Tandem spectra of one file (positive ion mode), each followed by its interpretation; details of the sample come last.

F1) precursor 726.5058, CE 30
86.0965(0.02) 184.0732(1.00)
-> Likely formula C40H72NO8P ([M+H]+, ion C40H73NO8P+). It comes off at 6.6 min.
Peaks:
  184.0732 C5H15NO4P+

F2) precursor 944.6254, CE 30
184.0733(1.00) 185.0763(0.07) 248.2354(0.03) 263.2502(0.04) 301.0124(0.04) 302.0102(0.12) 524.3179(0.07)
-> No annotation. It comes off at 6.6 min.

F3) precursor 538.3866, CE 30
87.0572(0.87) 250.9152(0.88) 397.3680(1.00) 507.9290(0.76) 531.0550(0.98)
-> LPE 22:0, C27H56NO7P, [M+H]+; lysophosphatidylethanolamine by its class-specific fragments. It comes off at 6.6 min.
Peaks:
  397.3680 C25H49O3+

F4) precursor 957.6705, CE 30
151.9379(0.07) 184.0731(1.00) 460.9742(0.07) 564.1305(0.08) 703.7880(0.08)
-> No annotation. It comes off at 6.6 min.

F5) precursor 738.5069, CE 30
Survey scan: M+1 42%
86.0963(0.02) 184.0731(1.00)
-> Likely formula C41H72NO8P ([M+H]+, ion C41H73NO8P+). It comes off at 6.6 min.
Peaks:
  184.0731 C5H15NO4P+

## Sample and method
Instrument: Thermo Orbitrap ID-X Tribrid
Run type: pooled QC
Method: positive mode lipidomics, C18
Sample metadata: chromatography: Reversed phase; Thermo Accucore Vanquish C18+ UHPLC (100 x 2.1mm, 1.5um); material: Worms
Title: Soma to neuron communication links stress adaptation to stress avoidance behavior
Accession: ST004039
